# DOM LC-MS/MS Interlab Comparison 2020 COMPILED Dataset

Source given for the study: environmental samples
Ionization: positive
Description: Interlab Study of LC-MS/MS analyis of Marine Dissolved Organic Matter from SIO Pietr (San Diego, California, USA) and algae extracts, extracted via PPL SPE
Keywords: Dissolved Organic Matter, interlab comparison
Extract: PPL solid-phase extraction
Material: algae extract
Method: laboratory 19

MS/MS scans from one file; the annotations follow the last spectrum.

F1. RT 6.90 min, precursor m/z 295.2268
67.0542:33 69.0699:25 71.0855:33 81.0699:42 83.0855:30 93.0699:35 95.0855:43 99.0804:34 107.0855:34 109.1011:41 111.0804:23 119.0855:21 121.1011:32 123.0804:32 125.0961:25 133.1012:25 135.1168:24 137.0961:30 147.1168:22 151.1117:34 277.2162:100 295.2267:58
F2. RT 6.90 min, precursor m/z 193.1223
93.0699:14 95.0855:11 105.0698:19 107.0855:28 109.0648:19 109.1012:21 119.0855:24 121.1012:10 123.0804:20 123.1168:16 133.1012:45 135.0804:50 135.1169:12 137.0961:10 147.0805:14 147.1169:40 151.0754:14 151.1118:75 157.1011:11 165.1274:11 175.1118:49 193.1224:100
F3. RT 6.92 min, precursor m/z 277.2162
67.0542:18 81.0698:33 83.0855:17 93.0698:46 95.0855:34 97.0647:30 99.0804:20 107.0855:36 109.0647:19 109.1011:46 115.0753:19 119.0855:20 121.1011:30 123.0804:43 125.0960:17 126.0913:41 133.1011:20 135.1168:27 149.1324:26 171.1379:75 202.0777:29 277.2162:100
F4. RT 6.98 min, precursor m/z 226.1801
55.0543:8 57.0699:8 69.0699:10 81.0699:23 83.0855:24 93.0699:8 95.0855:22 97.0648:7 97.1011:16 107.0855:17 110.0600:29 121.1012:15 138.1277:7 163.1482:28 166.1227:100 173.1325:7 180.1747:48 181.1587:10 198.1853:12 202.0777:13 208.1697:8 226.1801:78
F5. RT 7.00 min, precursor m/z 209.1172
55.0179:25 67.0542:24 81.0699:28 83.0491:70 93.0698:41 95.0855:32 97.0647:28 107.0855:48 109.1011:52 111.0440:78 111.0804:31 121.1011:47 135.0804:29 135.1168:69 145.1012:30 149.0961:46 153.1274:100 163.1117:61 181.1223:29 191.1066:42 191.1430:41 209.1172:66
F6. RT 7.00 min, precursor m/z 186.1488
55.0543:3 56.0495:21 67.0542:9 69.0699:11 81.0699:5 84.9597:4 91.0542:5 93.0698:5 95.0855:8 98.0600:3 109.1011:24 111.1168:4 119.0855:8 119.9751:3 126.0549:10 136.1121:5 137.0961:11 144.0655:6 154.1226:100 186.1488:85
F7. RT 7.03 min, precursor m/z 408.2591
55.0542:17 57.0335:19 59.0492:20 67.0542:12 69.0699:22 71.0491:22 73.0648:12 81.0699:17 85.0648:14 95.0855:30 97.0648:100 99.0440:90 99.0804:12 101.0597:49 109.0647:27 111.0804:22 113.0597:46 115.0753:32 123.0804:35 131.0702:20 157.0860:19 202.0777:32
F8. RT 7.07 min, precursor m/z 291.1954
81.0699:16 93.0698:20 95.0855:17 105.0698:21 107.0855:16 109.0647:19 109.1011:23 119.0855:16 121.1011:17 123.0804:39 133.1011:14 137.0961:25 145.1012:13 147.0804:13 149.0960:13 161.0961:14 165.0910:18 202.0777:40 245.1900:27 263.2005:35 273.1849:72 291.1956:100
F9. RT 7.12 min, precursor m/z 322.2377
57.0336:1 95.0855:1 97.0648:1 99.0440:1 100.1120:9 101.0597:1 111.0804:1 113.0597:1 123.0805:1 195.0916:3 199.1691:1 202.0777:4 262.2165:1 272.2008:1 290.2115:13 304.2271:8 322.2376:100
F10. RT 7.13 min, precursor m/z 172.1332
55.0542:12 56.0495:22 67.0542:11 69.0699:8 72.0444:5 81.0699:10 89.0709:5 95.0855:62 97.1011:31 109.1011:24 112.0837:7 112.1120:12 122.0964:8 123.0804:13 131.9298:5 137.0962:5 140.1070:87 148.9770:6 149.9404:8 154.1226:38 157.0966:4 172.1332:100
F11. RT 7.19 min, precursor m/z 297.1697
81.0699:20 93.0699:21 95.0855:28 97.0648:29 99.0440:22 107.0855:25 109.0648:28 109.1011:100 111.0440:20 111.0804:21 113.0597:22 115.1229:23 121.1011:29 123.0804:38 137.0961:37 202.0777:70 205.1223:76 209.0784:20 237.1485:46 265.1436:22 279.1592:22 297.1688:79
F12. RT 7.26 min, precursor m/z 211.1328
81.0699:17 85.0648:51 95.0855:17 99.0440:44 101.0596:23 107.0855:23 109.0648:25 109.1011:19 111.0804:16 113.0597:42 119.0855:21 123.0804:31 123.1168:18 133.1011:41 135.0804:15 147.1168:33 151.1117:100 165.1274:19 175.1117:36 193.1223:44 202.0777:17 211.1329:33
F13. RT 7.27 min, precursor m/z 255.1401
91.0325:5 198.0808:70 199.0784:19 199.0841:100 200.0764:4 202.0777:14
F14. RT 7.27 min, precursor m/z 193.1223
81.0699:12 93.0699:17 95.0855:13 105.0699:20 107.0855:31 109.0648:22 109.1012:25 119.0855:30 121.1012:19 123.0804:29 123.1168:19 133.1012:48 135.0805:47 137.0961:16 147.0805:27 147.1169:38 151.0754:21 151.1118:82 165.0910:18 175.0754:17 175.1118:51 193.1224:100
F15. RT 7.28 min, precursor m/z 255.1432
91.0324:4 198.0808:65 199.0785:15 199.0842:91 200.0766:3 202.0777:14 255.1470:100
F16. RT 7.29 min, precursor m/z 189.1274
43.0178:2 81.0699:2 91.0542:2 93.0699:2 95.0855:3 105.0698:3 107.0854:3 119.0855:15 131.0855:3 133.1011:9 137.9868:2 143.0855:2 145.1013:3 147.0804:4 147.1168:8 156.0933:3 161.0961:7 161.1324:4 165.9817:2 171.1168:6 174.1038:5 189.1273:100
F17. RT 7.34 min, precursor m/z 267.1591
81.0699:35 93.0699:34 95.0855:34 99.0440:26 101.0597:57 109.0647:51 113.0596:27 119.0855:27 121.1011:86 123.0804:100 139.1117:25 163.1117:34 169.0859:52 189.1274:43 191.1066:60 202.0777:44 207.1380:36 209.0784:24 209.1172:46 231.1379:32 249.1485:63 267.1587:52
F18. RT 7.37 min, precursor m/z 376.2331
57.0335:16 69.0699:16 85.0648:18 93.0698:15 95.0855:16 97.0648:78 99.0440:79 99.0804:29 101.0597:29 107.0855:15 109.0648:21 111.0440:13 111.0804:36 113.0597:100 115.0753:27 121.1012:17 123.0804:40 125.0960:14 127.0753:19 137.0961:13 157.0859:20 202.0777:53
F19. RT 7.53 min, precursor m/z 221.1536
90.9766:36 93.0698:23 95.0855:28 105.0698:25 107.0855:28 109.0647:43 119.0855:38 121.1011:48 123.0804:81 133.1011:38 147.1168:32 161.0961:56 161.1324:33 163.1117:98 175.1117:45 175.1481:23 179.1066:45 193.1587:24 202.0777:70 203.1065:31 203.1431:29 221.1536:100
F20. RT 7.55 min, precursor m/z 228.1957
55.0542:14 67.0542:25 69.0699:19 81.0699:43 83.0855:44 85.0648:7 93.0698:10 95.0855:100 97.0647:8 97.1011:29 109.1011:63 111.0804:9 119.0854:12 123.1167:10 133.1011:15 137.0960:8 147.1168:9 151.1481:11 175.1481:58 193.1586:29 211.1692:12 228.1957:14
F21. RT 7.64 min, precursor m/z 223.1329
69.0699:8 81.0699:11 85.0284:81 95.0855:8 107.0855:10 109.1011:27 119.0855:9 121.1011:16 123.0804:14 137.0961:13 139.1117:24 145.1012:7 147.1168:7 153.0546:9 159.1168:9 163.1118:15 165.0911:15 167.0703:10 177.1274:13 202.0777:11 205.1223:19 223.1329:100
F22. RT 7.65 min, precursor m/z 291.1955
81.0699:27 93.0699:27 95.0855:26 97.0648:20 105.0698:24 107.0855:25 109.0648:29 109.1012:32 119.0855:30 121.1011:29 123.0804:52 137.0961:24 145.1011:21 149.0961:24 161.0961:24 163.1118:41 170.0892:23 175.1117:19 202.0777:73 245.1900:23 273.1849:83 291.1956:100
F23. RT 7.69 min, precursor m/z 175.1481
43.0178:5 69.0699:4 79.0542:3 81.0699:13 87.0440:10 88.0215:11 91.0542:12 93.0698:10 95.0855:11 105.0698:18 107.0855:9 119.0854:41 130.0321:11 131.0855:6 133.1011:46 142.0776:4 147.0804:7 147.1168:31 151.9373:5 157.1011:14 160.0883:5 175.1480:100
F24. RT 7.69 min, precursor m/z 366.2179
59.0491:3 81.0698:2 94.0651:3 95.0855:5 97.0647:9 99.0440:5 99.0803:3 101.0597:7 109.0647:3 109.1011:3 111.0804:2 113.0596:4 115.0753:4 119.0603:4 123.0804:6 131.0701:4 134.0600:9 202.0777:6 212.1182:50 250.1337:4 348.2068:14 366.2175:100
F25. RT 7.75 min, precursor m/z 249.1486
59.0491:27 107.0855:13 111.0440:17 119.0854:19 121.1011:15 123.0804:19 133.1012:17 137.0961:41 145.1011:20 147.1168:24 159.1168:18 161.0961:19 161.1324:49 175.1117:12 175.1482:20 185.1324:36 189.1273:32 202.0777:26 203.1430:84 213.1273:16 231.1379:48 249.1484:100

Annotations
F1 (295.2268): Composition C18H31O3+; not identified further.
Fragment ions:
  67.0542 C5H7+
  69.0699 C5H9+
  71.0855 C5H11+
  81.0699 C6H9+
  83.0855 C6H11+
  93.0699 C7H9+
  95.0855 C7H11+
  99.0804 C6H11O+ loss of C12H20O2
  107.0855 C8H11+ loss of C10H20O3
  109.1011 C8H13+ loss of C10H18O3
  111.0804 C7H11O+ loss of C11H20O2
  119.0855 C9H11+ loss of C9H20O3
  133.1012 C10H13+ loss of C8H18O3
  135.1168 C10H15+ loss of C8H16O3
  147.1168 C11H15+ loss of C7H16O3
  151.1117 C10H15O+ loss of C8H16O2
  277.2162 C18H29O2+ loss of H2O
  295.2267 precursor
F2 (193.1223): Composition C12H17O2+; not identified further. Estimated probability 1.00.
Fragment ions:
  93.0699 C7H9+ loss of C5H8O2
  95.0855 C7H11+ loss of C5H6O2
  105.0698 C8H9+ loss of C4H8O2
  107.0855 C8H11+ loss of C4H6O2
  109.0648 C7H9O+ loss of C5H8O
  109.1012 C8H13+ loss of C4H4O2
  119.0855 C9H11+ loss of C3H6O2
  133.1012 C10H13+ loss of C2H4O2
  135.0804 C9H11O+ loss of C3H6O
  135.1169 C10H15+ loss of C2H2O2
  147.0805 C10H11O+ loss of C2H6O
  147.1169 C11H15+ loss of CH2O2
  151.0754 C9H11O2+ loss of C3H6
  151.1118 C10H15O+ loss of C2H2O
  157.1011 C12H13+ loss of 2 H2O
  165.1274 C11H17O+ loss of CO
  175.1118 C12H15O+ loss of H2O
  193.1224 precursor
F3 (277.2162): Composition C18H29O2+; not identified further.
Fragment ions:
  67.0542 C5H7+
  81.0698 C6H9+ loss of C12H20O2
  83.0855 C6H11+ loss of C12H18O2
  93.0698 C7H9+ loss of C11H20O2
  95.0855 C7H11+ loss of C11H18O2
  97.0647 C6H9O+ loss of C12H20O
  99.0804 C6H11O+ loss of C12H18O
  107.0855 C8H11+ loss of C10H18O2
  109.0647 C7H9O+ loss of C11H20O
  109.1011 C8H13+ loss of C10H16O2
  115.0753 C6H11O2+ loss of C12H18
  119.0855 C9H11+ loss of C9H18O2
  133.1011 C10H13+ loss of C8H16O2
  135.1168 C10H15+ loss of C8H14O2
  149.1324 C11H17+ loss of C7H12O2
  171.1379 C10H19O2+ loss of C8H10
  277.2162 precursor
F4 (226.1801): Composition C13H24NO2+; not identified further.
Structure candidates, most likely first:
  13-amino-13-oxotridecanoic acid, NC(=O)CCCCCCCCCCCC(=O)O as [M+H-H2O]+ (in silico): 9%
  azacyclotetradecane-2,14-dione, O=C1CCCCCCCCCCCC(=O)N1 as [M+H]+: 3%
  12-(methylamino)-12-oxododecanoic acid, CNC(=O)CCCCCCCCCCC(=O)O as [M+H-H2O]+: 3%
  something else: 85%
Fragment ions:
  55.0543 C4H7+ loss of C9H17NO2
  57.0699 C4H9+ loss of C9H15NO2
  69.0699 C5H9+ loss of C8H15NO2
  81.0699 C6H9+ loss of C7H15NO2
  83.0855 C6H11+ loss of C7H13NO2
  93.0699 C7H9+ loss of C6H15NO2
  95.0855 C7H11+ loss of C6H13NO2
  97.0648 C6H9O+ loss of C7H15NO
  97.1011 C7H13+ loss of C6H11NO2
  107.0855 C8H11+ loss of C5H13NO2
  110.0600 C6H8NO+ loss of C7H16O
  138.1277 C9H16N+ loss of C4H8O2
  163.1482 C12H19+ loss of CH5NO2
  166.1227 C10H16NO+ loss of C3H8O
  173.1325 C13H17+ loss of 2 H2O + NH3
  180.1747 C12H22N+ loss of CH2O2
  181.1587 C12H21O+ loss of CH3NO
  198.1853 C12H24NO+ loss of CO
  208.1697 C13H22NO+ loss of H2O
  226.1801 precursor
F5 (209.1172): Composition C12H17O3+; not identified further.
Fragment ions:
  55.0179 C3H3O+ loss of C9H14O2
  67.0542 C5H7+ loss of C7H10O3
  81.0699 C6H9+ loss of C6H8O3
  83.0491 C5H7O+ loss of C7H10O2
  93.0698 C7H9+ loss of C5H8O3
  95.0855 C7H11+ loss of C5H6O3
  97.0647 C6H9O+ loss of C6H8O2
  107.0855 C8H11+ loss of C4H6O3
  109.1011 C8H13+ loss of C4H4O3
  111.0440 C6H7O2+ loss of C6H10O
  111.0804 C7H11O+ loss of C5H6O2
  135.0804 C9H11O+ loss of C3H6O2
  135.1168 C10H15+ loss of C2H2O3
  145.1012 C11H13+ loss of CH2O2 + H2O
  149.0961 C10H13O+ loss of C2H4O2
  153.1274 C10H17O+ loss of C2O2
  163.1117 C11H15O+ loss of CH2O2
  181.1223 C11H17O2+ loss of CO
  191.1066 C12H15O2+ loss of H2O
  209.1172 precursor
F6 (186.1488): Composition C10H20NO2+; not identified further. Estimated probability 1.00.
Fragment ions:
  56.0495 C3H6N+ loss of C7H14O2
  67.0542 C5H7+ loss of C5H13NO2
  69.0699 C5H9+ loss of C5H11NO2
  81.0699 C6H9+ loss of C4H11NO2
  91.0542 C7H7+ loss of C3H13NO2
  93.0698 C7H9+ loss of C3H11NO2
  95.0855 C7H11+ loss of C3H9NO2
  109.1011 C8H13+ loss of C2H7NO2
  119.0855 C9H11+ loss of CH9NO2
  136.1121 C9H14N+ loss of CH6O2
  154.1226 C9H16NO+ loss of CH4O
  186.1488 precursor
F7 (408.2591): Likely formula C19H34O8 ([M+NH4]+, ion C19H38NO8+).
Fragment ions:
  55.0542 C4H7+
  57.0335 C3H5O+
  59.0492 C3H7O+
  67.0542 C5H7+
  69.0699 C5H9+
  71.0491 C4H7O+
  73.0648 C4H9O+
  81.0699 C6H9+
  85.0648 C5H9O+
  95.0855 C7H11+
  97.0648 C6H9O+
  99.0440 C5H7O2+
  99.0804 C6H11O+
  101.0597 C5H9O2+
  109.0647 C7H9O+
  111.0804 C7H11O+
  113.0597 C6H9O2+
  115.0753 C6H11O2+
  131.0702 C6H11O3+
  157.0860 C8H13O3+
F8 (291.1954): Composition C18H27O3+; not identified further.
Fragment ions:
  81.0699 C6H9+
  93.0698 C7H9+ loss of C11H18O3
  95.0855 C7H11+ loss of C11H16O3
  105.0698 C8H9+ loss of C10H18O3
  107.0855 C8H11+ loss of C10H16O3
  109.0647 C7H9O+ loss of C11H18O2
  109.1011 C8H13+ loss of C10H14O3
  119.0855 C9H11+ loss of C9H16O3
  133.1011 C10H13+ loss of C8H14O3
  145.1012 C11H13+ loss of C7H14O3
  147.0804 C10H11O+ loss of C8H16O2
  149.0960 C10H13O+ loss of C8H14O2
  161.0961 C11H13O+ loss of C7H14O2
  165.0910 C10H13O2+ loss of C8H14O
  245.1900 C17H25O+ loss of CH2O2
  263.2005 C17H27O2+ loss of CO
  273.1849 C18H25O2+ loss of H2O
  291.1956 precursor
F9 (322.2377): Likely formula C19H31NO3 ([M+H]+, ion C19H32NO3+). Estimated probability 0.87.
Fragment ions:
  57.0336 C3H5O+
  95.0855 C7H11+
  97.0648 C6H9O+
  99.0440 C5H7O2+
  100.1120 C6H14N+
  101.0597 C5H9O2+
  111.0804 C7H11O+
  113.0597 C6H9O2+
  199.1691 C12H23O2+ loss of C7H9NO
  262.2165 C17H28NO+ loss of C2H4O2
  272.2008 C18H26NO+ loss of CH6O2
  290.2115 C18H28NO2+ loss of CH4O
  304.2271 C19H30NO2+ loss of H2O
  322.2376 precursor
F10 (172.1332): Composition C9H18NO2+; not identified further. Estimated probability 1.00.
Fragment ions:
  55.0542 C4H7+ loss of C5H11NO2
  56.0495 C3H6N+ loss of C6H12O2
  67.0542 C5H7+ loss of C4H11NO2
  69.0699 C5H9+ loss of C4H9NO2
  72.0444 C3H6NO+ loss of C6H12O
  81.0699 C6H9+ loss of C3H9NO2
  95.0855 C7H11+ loss of C2H7NO2
  97.1011 C7H13+ loss of C2H5NO2
  109.1011 C8H13+ loss of CH5NO2
  112.1120 C7H14N+ loss of C2H4O2
  122.0964 C8H12N+ loss of CH6O2
  140.1070 C8H14NO+ loss of CH4O
  154.1226 C9H16NO+ loss of H2O
  172.1332 precursor
F11 (297.1697): Composition C16H25O5+; not identified further.
Fragment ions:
  81.0699 C6H9+
  93.0699 C7H9+
  95.0855 C7H11+
  97.0648 C6H9O+
  99.0440 C5H7O2+ loss of C11H18O3
  107.0855 C8H11+ loss of C8H14O5
  109.0648 C7H9O+ loss of C9H16O4
  109.1011 C8H13+ loss of C8H12O5
  111.0440 C6H7O2+ loss of C10H18O3
  111.0804 C7H11O+ loss of C9H14O4
  113.0597 C6H9O2+ loss of C10H16O3
  205.1223 C13H17O2+ loss of C3H8O3
  237.1485 C14H21O3+ loss of C2H4O2
  265.1436 C15H21O4+ loss of CH4O
  279.1592 C16H23O4+ loss of H2O
  297.1688 precursor
F12 (211.1328): Composition C12H19O3+; not identified further. Estimated probability 1.00.
Fragment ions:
  81.0699 C6H9+ loss of C6H10O3
  85.0648 C5H9O+ loss of C7H10O2
  95.0855 C7H11+ loss of C5H8O3
  99.0440 C5H7O2+ loss of C7H12O
  101.0596 C5H9O2+ loss of C7H10O
  107.0855 C8H11+ loss of C4H8O3
  109.0648 C7H9O+ loss of C5H10O2
  109.1011 C8H13+ loss of C4H6O3
  111.0804 C7H11O+ loss of C5H8O2
  113.0597 C6H9O2+ loss of C6H10O
  119.0855 C9H11+ loss of C3H8O3
  133.1011 C10H13+ loss of C2H6O3
  135.0804 C9H11O+ loss of C3H8O2
  147.1168 C11H15+ loss of CH2O2 + H2O
  151.1117 C10H15O+ loss of C2H4O2
  165.1274 C11H17O+ loss of CH2O2
  175.1117 C12H15O+ loss of 2 H2O
  193.1223 C12H17O2+ loss of H2O
  211.1329 precursor
F13 (255.1401): Unknown.
F14 (193.1223): Composition C12H17O2+; not identified further. Estimated probability 1.00.
Fragment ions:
  81.0699 C6H9+ loss of C6H8O2
  93.0699 C7H9+ loss of C5H8O2
  95.0855 C7H11+ loss of C5H6O2
  105.0699 C8H9+ loss of C4H8O2
  107.0855 C8H11+ loss of C4H6O2
  109.0648 C7H9O+ loss of C5H8O
  109.1012 C8H13+ loss of C4H4O2
  119.0855 C9H11+ loss of C3H6O2
  133.1012 C10H13+ loss of C2H4O2
  135.0805 C9H11O+ loss of C3H6O
  147.0805 C10H11O+ loss of C2H6O
  147.1169 C11H15+ loss of CH2O2
  151.0754 C9H11O2+ loss of C3H6
  151.1118 C10H15O+ loss of C2H2O
  165.0910 C10H13O2+ loss of C2H4
  175.1118 C12H15O+ loss of H2O
  193.1224 precursor
F15 (255.1432): No annotation.
F16 (189.1274): Composition C13H17O+; not identified further.
Fragment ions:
  43.0178 C2H3O+ loss of C11H14
  81.0699 C6H9+ loss of C7H8O
  91.0542 C7H7+ loss of C6H10O
  93.0699 C7H9+ loss of C6H8O
  95.0855 C7H11+ loss of C6H6O
  105.0698 C8H9+ loss of C5H8O
  107.0854 C8H11+ loss of C5H6O
  119.0855 C9H11+ loss of C4H6O
  131.0855 C10H11+ loss of C3H6O
  133.1011 C10H13+ loss of C3H4O
  143.0855 C11H11+ loss of C2H6O
  145.1013 C11H13+ loss of C2H4O
  147.0804 C10H11O+ loss of C3H6
  147.1168 C11H15+ loss of C2H2O
  156.0933 C12H12+•
  161.0961 C11H13O+ loss of C2H4
  161.1324 C12H17+ loss of CO
  171.1168 C13H15+ loss of H2O
  174.1038 C12H14O+•
  189.1273 precursor
F17 (267.1591): Composition C15H23O4+; not identified further. Estimated probability 1.00.
Fragment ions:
  81.0699 C6H9+ loss of C9H14O4
  93.0699 C7H9+ loss of C8H14O4
  95.0855 C7H11+ loss of C8H12O4
  99.0440 C5H7O2+ loss of C10H16O2
  101.0597 C5H9O2+ loss of C10H14O2
  109.0647 C7H9O+ loss of C8H14O3
  113.0596 C6H9O2+ loss of C9H14O2
  119.0855 C9H11+ loss of C6H12O4
  139.1117 C9H15O+ loss of C6H8O3
  163.1117 C11H15O+ loss of C4H8O3
  169.0859 C9H13O3+ loss of C6H10O
  189.1274 C13H17O+ loss of C2H6O3
  191.1066 C12H15O2+ loss of C3H8O2
  207.1380 C13H19O2+ loss of C2H4O2
  209.1172 C12H17O3+ loss of C3H6O
  231.1379 C15H19O2+ loss of 2 H2O
  249.1485 C15H21O3+ loss of H2O
  267.1587 precursor
F18 (376.2331): Likely formula C18H30O7 ([M+NH4]+, ion C18H34NO7+).
Fragment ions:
  57.0335 C3H5O+
  69.0699 C5H9+
  85.0648 C5H9O+
  93.0698 C7H9+
  95.0855 C7H11+
  97.0648 C6H9O+
  99.0440 C5H7O2+
  99.0804 C6H11O+
  101.0597 C5H9O2+
  107.0855 C8H11+
  109.0648 C7H9O+
  111.0440 C6H7O2+
  111.0804 C7H11O+
  113.0597 C6H9O2+
  115.0753 C6H11O2+
  127.0753 C7H11O2+
  157.0859 C8H13O3+
F19 (221.1536): Composition C14H21O2+; not identified further. Estimated probability 1.00.
Fragment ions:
  93.0698 C7H9+ loss of C7H12O2
  95.0855 C7H11+ loss of C7H10O2
  105.0698 C8H9+ loss of C6H12O2
  107.0855 C8H11+ loss of C6H10O2
  109.0647 C7H9O+ loss of C7H12O
  119.0855 C9H11+ loss of C5H10O2
  133.1011 C10H13+ loss of C4H8O2
  147.1168 C11H15+ loss of C3H6O2
  161.0961 C11H13O+ loss of C3H8O
  161.1324 C12H17+ loss of C2H4O2
  163.1117 C11H15O+ loss of C3H6O
  175.1117 C12H15O+ loss of C2H6O
  175.1481 C13H19+ loss of CH2O2
  179.1066 C11H15O2+ loss of C3H6
  193.1587 C13H21O+ loss of CO
  203.1431 C14H19O+ loss of H2O
  221.1536 precursor
F20 (228.1957): Composition C13H26NO2+; not identified further. Class: Fatty Acyls.
Fragment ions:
  55.0542 C4H7+ loss of C9H19NO2
  67.0542 C5H7+ loss of C8H19NO2
  69.0699 C5H9+ loss of C8H17NO2
  81.0699 C6H9+ loss of C7H17NO2
  83.0855 C6H11+ loss of C7H15NO2
  85.0648 C5H9O+ loss of C8H17NO
  93.0698 C7H9+ loss of C6H17NO2
  95.0855 C7H11+ loss of C6H15NO2
  97.0647 C6H9O+ loss of C7H17NO
  97.1011 C7H13+ loss of C6H13NO2
  109.1011 C8H13+ loss of C5H13NO2
  111.0804 C7H11O+ loss of C6H15NO
  119.0854 C9H11+ loss of C4H15NO2
  133.1011 C10H13+ loss of C3H13NO2
  147.1168 C11H15+ loss of C2H11NO2
  151.1481 C11H19+ loss of C2H7NO2
  175.1481 C13H19+ loss of 2 H2O + NH3
  193.1586 C13H21O+ loss of H2O + NH3
  211.1692 C13H23O2+ loss of NH3
  228.1957 precursor
F21 (223.1329): Composition C13H19O3+; not identified further. Estimated probability 1.00.
Fragment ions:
  69.0699 C5H9+ loss of C8H10O3
  81.0699 C6H9+ loss of C7H10O3
  85.0284 C4H5O2+ loss of C9H14O
  95.0855 C7H11+ loss of C6H8O3
  107.0855 C8H11+ loss of C5H8O3
  109.1011 C8H13+ loss of C5H6O3
  119.0855 C9H11+ loss of C4H8O3
  139.1117 C9H15O+ loss of C4H4O2
  145.1012 C11H13+ loss of C2H6O3
  147.1168 C11H15+ loss of C2H4O3
  153.0546 C8H9O3+ loss of C5H10
  159.1168 C12H15+ loss of CH2O2 + H2O
  163.1118 C11H15O+ loss of C2H4O2
  165.0911 C10H13O2+ loss of C3H6O
  167.0703 C9H11O3+ loss of C4H8
  177.1274 C12H17O+ loss of CH2O2
  205.1223 C13H17O2+ loss of H2O
  223.1329 precursor
F22 (291.1955): Composition C18H27O3+; not identified further.
Fragment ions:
  81.0699 C6H9+
  93.0699 C7H9+ loss of C11H18O3
  95.0855 C7H11+ loss of C11H16O3
  97.0648 C6H9O+ loss of C12H18O2
  105.0698 C8H9+ loss of C10H18O3
  107.0855 C8H11+ loss of C10H16O3
  109.0648 C7H9O+ loss of C11H18O2
  109.1012 C8H13+ loss of C10H14O3
  119.0855 C9H11+ loss of C9H16O3
  145.1011 C11H13+ loss of C7H14O3
  149.0961 C10H13O+ loss of C8H14O2
  161.0961 C11H13O+ loss of C7H14O2
  163.1118 C11H15O+ loss of C7H12O2
  175.1117 C12H15O+ loss of C6H12O2
  245.1900 C17H25O+ loss of CH2O2
  273.1849 C18H25O2+ loss of H2O
  291.1956 precursor
F23 (175.1481): Composition C13H19+; not identified further. May be an in-source fragment.
Fragment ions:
  69.0699 C5H9+ loss of C8H10
  79.0542 C6H7+ loss of C7H12
  81.0699 C6H9+ loss of C7H10
  91.0542 C7H7+ loss of C6H12
  93.0698 C7H9+ loss of C6H10
  95.0855 C7H11+ loss of C6H8
  105.0698 C8H9+ loss of C5H10
  107.0855 C8H11+ loss of C5H8
  119.0854 C9H11+ loss of C4H8
  131.0855 C10H11+ loss of C3H8
  133.1011 C10H13+ loss of C3H6
  147.1168 C11H15+ loss of C2H4
  175.1480 precursor
F24 (366.2179): Likely formula C22H27N3O2 ([M+H]+, ion C22H28N3O2+).
Fragment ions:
  59.0491 C3H7O+
  81.0698 C6H9+
  94.0651 C6H8N+
  95.0855 C7H11+
  97.0647 C6H9O+
  99.0440 C5H7O2+
  99.0803 C6H11O+
  101.0597 C5H9O2+
  109.0647 C7H9O+
  109.1011 C8H13+
  111.0804 C7H11O+
  113.0596 C6H9O2+
  115.0753 C6H11O2+
  119.0603 C7H7N2+
  134.0600 C8H8NO+
  212.1182 C13H14N3+ loss of C9H14O2
  250.1337 C16H16N3+ loss of C6H12O2
  348.2068 C22H26N3O+ loss of H2O
  366.2175 precursor
F25 (249.1486): Composition C15H21O3+; not identified further. Estimated probability 1.00.
Fragment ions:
  59.0491 C3H7O+ loss of C12H14O2
  107.0855 C8H11+ loss of C7H10O3
  111.0440 C6H7O2+ loss of C9H14O
  119.0854 C9H11+ loss of C6H10O3
  133.1012 C10H13+ loss of C5H8O3
  145.1011 C11H13+ loss of C4H8O3
  147.1168 C11H15+ loss of C4H6O3
  159.1168 C12H15+ loss of C3H6O3
  161.0961 C11H13O+ loss of C4H8O2
  161.1324 C12H17+ loss of C3H4O3
  175.1117 C12H15O+ loss of C3H6O2
  175.1482 C13H19+ loss of C2H2O3
  185.1324 C14H17+ loss of CH2O2 + H2O
  189.1273 C13H17O+ loss of C2H4O2
  203.1430 C14H19O+ loss of CH2O2
  213.1273 C15H17O+ loss of 2 H2O
  231.1379 C15H19O2+ loss of H2O
  249.1484 precursor
